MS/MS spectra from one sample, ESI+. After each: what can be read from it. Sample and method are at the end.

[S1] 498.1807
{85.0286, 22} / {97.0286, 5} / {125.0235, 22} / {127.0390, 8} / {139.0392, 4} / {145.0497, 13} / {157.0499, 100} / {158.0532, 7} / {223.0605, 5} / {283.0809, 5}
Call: Fragments: 223.0605 C11H11O5+, 157.0499 C7H9O4+, 145.0497 C6H9O4+, 127.0390 C6H7O3+, 97.0286 C5H5O2+, 85.0286 C4H5O2+. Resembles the [M+NH4]+ spectrum of Orcinol gentiobioside (Cc1cc(O)cc(OC2OC(COC3OC(CO)C(O)C(O)C3O)C(O)C(O)C2O)c1, m/z 466.1919); the precursor differs by +O2. So [M+NH4]+ of C19H28O14. Most simply two more oxygens, position undetermined. The scaffold is a hypothesis. Eluted at 29 s.

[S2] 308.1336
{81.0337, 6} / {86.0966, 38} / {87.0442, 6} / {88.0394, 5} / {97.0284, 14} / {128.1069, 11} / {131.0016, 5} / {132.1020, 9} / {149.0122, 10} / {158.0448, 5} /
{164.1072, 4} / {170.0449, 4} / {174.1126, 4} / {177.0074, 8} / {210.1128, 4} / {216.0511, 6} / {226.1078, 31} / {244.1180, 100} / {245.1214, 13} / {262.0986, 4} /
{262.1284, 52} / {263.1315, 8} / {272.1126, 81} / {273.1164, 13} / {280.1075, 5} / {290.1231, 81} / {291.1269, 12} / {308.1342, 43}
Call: Main product ions: 290.1231 C12H20NO7+, 244.1180 C11H18NO5+. C12H22NO8+; most likely C12H21NO8 as [M+H]+. No structure assigned. Confidence 0.97. Eluted at 27 s.
Candidates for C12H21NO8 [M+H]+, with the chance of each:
CC(C)CC(NC(=O)C1OC(O)C(O)C(O)C1O)C(=O)O (in silico), p=0.10
none of these, p=0.90

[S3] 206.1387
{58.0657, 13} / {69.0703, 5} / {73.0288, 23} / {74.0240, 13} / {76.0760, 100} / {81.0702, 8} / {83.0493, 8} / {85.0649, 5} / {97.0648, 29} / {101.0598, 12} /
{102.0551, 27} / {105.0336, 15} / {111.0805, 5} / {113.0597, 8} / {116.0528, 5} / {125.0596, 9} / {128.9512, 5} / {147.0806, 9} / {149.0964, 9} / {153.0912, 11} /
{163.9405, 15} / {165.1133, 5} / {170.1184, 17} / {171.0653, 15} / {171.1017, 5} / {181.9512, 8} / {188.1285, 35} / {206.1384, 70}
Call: Assigned ions: 188.1285 C9H18NO3+, 102.0551 C4H8NO2+, 97.0648 C6H9O+, 76.0760 C3H10NO+. The ion is C9H20NO4+. Confidence 1.00. Eluted at 41 s.

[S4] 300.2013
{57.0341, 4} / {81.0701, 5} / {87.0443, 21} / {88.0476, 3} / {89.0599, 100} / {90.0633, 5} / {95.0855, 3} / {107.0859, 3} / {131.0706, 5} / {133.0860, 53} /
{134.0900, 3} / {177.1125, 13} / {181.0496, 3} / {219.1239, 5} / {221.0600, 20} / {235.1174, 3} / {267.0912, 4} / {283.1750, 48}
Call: Fragment formulas: 133.0860 C6H13O3+, 89.0599 C4H9O2+. C12H26O7, seen as [M+NH4]+; assigned to Hexaethylene glycol, OCCOCCOCCOCCOCCOCCO. Confidence 0.91. Eluted at 44 s.
Candidates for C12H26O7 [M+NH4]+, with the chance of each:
Hexaethylene glycol, OCCOCCOCCOCCOCCOCCO, p=0.91
none of these, p=0.09

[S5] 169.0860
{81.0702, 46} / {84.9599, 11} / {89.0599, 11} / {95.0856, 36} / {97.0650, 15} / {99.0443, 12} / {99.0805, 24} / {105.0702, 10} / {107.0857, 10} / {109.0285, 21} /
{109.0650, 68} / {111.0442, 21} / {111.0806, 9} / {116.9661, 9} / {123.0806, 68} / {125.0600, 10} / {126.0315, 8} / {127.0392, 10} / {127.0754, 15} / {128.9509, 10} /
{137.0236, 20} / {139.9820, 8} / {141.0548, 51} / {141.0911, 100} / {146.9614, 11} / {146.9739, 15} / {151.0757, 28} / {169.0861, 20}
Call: Main product ions: 141.0911 C8H13O2+, 109.0650 C7H9O+. The ion is C9H13O3+. Confidence 1.00. Eluted at 53 s.

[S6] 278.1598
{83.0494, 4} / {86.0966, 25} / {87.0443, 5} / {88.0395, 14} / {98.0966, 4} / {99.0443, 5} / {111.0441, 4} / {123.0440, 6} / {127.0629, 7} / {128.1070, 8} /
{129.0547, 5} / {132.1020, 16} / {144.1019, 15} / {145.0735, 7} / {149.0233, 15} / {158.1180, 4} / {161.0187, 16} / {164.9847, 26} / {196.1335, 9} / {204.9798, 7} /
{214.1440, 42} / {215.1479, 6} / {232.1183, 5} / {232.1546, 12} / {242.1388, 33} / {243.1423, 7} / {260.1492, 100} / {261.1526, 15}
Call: Main product ions: 260.1492 C12H22NO5+, 242.1388 C12H20NO4+, 214.1440 C11H20NO3+, 144.1019 C7H14NO2+, 132.1020 C6H14NO2+, 86.0966 C5H12N+. C12H24NO6+; most likely C12H23NO6 as [M+H]+. No structure assigned. Confidence 0.93. Eluted at 30 s.

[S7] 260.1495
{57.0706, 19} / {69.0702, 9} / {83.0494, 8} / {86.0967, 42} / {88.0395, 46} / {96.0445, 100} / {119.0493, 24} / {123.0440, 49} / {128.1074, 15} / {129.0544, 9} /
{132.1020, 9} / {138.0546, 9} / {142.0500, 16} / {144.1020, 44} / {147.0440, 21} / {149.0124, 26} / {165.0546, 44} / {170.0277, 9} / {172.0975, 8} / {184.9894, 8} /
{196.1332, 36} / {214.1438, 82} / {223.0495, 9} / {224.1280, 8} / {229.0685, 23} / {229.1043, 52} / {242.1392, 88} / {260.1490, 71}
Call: Assigned ions: 242.1392 C12H20NO4+, 214.1438 C11H20NO3+, 144.1020 C7H14NO2+, 123.0440 C7H7O2+, 96.0445 C5H6NO+, 88.0395 C3H6NO2+. The ion is C12H22NO5+. Confidence 1.00. Eluted at 34 s.

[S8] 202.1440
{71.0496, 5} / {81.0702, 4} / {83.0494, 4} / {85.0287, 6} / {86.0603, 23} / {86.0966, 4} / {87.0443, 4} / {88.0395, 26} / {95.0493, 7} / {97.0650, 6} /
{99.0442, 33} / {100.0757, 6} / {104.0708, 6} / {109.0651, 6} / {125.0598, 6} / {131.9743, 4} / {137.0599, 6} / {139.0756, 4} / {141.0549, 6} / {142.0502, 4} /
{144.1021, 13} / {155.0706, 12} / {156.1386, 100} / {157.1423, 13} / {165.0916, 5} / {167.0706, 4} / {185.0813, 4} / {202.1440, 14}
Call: C10H20NO3+; most likely C10H19NO3 as [M+H]+. No structure assigned. Confidence 0.91. Eluted at 36 s.

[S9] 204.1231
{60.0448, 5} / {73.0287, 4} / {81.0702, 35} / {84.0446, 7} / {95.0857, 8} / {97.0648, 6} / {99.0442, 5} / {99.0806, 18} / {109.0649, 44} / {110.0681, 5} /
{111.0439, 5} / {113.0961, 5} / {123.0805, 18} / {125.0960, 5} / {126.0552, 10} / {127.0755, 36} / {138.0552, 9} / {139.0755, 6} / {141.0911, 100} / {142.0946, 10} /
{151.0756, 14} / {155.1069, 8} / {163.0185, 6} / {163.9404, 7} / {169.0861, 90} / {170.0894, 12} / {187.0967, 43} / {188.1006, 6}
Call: Main product ions: 187.0967 C9H15O4+, 169.0861 C9H13O3+, 141.0911 C8H13O2+, 109.0649 C7H9O+. The ion is C9H18NO4+. Confidence 1.00. Eluted at 51 s.

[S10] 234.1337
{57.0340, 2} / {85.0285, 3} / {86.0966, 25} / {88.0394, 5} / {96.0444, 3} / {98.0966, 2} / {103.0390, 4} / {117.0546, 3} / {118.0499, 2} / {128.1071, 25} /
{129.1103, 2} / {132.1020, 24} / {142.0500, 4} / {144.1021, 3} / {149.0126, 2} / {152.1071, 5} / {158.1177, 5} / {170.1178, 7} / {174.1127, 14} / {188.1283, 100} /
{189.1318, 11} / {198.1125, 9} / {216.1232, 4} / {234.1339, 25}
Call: Fragments: 198.1125 C10H16NO3+, 188.1283 C9H18NO3+, 174.1127 C8H16NO3+, 132.1020 C6H14NO2+, 128.1071 C7H14NO+, 86.0966 C5H12N+. C10H20NO5+; most likely C10H19NO5 as [M+H]+. No structure assigned. Class: Carboxylic acids and derivatives. Confidence 0.96. Eluted at 24 s.
Candidates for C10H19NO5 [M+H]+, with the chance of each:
CC(C)CC(NCC(O)CC(=O)O)C(=O)O (in silico), p=0.16
CC(C)CC(NCCC(O)C(=O)O)C(=O)O, p=0.11
none of these, p=0.73

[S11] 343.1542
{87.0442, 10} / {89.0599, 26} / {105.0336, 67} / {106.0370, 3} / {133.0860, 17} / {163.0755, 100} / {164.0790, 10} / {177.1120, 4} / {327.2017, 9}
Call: Fragments: 163.0755 C10H11O2+, 105.0336 C7H5O+, 87.0442 C4H7O2+. The ion is C20H23O5+. Class: Benzene and substituted derivatives. Confidence 1.00. Eluted at 43 s.

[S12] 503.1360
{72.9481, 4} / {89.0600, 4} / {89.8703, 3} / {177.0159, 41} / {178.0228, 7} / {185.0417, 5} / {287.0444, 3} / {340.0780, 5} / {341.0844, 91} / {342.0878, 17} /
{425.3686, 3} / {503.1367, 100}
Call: Fragments: 341.0844 C13H18NaO9+, 185.0417 C6H10NaO5+, 177.0159 C7H6NaO4+, 89.0600 C4H9O2+. C19H28NaO14+; most likely C19H28O14 as [M+Na]+. No structure assigned. Class: Organooxygen compounds. Confidence 0.98. Eluted at 27 s.
Candidates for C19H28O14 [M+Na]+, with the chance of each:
COc1cc(O)cc(OC2OC(CO)C(O)C(O)C2O)c1OC1OC(CO)C(O)C(O)C1O (in silico), p=0.11
COc1c(OC2OC(CO)C(O)C(O)C2O)ccc(OC2OC(CO)C(O)C(O)C2O)c1O (in silico), p=0.04
COc1cc(OC2OC(CO)C(O)C(O)C2O)cc(O)c1OC1OC(CO)C(O)C(O)C1O (in silico), p=0.04
none of these, p=0.81

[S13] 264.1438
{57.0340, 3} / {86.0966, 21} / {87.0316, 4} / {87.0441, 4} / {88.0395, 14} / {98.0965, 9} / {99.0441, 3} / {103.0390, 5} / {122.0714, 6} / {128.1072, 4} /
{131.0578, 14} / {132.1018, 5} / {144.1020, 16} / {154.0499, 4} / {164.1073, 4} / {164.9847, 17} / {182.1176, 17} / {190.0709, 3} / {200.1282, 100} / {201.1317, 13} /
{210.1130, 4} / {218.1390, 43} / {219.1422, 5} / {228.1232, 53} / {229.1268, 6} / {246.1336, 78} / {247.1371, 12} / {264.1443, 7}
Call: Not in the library, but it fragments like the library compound (CC(C)CC(NC(C=O)C(O)C(O)C(O)CO)C(=O)O) offset by -30.0106 = -CH2O. Formula C11H21NO6, [M+H]+. Treat the relationship as a lead only. Eluted at 26 s.

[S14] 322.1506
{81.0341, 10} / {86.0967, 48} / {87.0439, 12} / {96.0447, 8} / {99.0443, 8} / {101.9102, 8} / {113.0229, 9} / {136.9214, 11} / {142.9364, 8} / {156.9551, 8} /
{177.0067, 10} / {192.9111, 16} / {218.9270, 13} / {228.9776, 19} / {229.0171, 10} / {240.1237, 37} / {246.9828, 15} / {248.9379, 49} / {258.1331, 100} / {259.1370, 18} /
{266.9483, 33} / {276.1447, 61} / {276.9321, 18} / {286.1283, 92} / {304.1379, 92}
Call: Fragments: 304.1379 C13H22NO7+, 286.1283 C13H20NO6+, 276.1447 C12H22NO6+, 258.1331 C12H20NO5+. C13H24NO8+; most likely C13H23NO8 as [M+H]+. No structure assigned. Class: Carboxylic acids and derivatives. Confidence 0.97. Eluted at 39 s.

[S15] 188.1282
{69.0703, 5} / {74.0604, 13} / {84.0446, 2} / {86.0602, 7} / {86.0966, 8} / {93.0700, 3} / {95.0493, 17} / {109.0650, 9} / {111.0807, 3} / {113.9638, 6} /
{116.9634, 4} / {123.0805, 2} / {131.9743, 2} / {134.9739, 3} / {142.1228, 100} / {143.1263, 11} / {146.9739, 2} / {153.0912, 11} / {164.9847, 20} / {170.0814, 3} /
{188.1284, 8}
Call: Fragment formulas: 142.1228 C8H16NO+, 95.0493 C6H7O+, 74.0604 C3H8NO+. The ion is C9H18NO3+. Possibly formed in the source. Confidence 1.00. Eluted at 27 s.

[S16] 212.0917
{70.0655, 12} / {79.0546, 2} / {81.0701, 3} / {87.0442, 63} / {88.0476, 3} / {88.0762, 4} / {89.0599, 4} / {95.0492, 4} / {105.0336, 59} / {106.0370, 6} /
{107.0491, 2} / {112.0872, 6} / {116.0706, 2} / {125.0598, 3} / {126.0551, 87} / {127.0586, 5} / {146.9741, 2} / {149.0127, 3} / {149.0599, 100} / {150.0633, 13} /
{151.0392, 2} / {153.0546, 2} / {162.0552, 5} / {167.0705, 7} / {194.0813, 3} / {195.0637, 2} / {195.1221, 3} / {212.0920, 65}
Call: Fragment formulas: 149.0599 C9H9O2+, 126.0551 C6H8NO2+. The ion is C10H14NO4+. Confidence 0.99. Eluted at 27 s.

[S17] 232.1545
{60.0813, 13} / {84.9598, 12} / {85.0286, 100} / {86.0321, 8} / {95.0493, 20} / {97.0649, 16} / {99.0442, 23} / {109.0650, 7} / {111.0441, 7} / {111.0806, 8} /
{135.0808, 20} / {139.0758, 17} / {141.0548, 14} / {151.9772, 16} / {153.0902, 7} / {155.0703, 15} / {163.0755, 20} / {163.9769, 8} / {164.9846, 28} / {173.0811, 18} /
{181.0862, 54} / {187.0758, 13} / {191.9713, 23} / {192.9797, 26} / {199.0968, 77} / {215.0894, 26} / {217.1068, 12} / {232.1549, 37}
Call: Lipid: CAR 4:0 (C11H21NO4, [M+H]+). Branching and the place of the chain on the backbone are not determined. Eluted at 50 s.

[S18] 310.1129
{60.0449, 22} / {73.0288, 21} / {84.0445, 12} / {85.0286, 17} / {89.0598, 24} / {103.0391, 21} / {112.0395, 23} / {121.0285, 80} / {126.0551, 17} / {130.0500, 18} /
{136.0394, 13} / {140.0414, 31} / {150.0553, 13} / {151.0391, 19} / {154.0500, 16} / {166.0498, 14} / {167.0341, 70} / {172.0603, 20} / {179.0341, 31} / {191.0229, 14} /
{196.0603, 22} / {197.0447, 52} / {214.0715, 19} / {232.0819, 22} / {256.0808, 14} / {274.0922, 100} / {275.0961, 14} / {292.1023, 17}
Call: Fragments: 274.0922 C11H16NO7+, 121.0285 C7H5O2+. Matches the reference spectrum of N-acetylneuraminate. Formula C11H19NO9, ion [M+H]+, structure CC(=O)NC1C(O)CC(O)(C(=O)O)OC1C(O)C(O)CO. Alternative with the same formula: Aceneuramic acid (CC(=O)NC(C(O)CC(=O)C(=O)O)C(O)C(O)C(O)CO). Eluted at 21 s.

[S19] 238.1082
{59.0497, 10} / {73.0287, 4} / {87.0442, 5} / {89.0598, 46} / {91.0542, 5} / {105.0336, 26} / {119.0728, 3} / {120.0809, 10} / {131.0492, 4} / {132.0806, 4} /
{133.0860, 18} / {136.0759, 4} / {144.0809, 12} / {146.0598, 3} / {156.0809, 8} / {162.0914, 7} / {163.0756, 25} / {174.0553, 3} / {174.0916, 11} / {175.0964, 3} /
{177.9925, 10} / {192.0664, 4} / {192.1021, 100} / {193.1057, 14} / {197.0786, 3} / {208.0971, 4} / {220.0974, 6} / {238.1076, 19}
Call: Assigned ions: 192.1021 C11H14NO2+, 89.0598 C4H9O2+. C12H16NO4+; most likely C12H15NO4 as [M+H]+. No structure assigned. Confidence 0.96. Eluted at 33 s.

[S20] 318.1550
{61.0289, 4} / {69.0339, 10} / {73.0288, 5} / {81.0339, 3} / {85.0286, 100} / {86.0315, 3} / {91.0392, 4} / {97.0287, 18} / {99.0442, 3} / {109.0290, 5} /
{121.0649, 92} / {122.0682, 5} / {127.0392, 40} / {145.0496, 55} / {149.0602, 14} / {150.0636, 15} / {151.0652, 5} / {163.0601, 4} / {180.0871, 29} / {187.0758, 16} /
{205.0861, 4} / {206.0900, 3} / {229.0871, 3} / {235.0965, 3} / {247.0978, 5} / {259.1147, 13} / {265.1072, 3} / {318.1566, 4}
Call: Main product ions: 145.0496 C6H9O4+, 121.0649 C8H9O+, 85.0286 C4H5O2+. The ion is C14H24NO7+. Class: Organooxygen compounds. Confidence 1.00. Eluted at 44 s.

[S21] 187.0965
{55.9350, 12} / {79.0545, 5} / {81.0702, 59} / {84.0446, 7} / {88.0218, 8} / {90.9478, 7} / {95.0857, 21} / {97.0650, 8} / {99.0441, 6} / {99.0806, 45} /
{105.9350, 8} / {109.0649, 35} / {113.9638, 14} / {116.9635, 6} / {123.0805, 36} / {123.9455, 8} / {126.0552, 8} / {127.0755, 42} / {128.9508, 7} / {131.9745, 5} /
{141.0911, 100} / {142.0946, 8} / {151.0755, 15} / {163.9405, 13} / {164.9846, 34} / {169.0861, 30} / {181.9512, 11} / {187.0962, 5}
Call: Fragments: 141.0911 C8H13O2+, 81.0702 C6H9+. The ion is C9H15O4+. Confidence 1.00. Eluted at 51 s.

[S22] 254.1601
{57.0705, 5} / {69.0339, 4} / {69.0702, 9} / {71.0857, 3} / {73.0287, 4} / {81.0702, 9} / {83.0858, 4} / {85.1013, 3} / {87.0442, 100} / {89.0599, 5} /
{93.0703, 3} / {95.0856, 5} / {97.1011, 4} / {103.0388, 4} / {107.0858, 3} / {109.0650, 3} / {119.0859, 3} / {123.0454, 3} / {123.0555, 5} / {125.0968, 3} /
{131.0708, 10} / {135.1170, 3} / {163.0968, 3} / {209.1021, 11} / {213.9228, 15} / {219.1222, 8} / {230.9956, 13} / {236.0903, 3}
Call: C10H24NO6+; most likely C10H20O6 as [M+NH4]+. No structure assigned. Confidence 0.93. Eluted at 42 s.

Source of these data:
Organism: Homo sapiens
MS platform: Q Exactive
Material: feces
Method: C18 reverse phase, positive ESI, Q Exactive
Extract: ethanol-water (9:1)
Time: day 6
Repository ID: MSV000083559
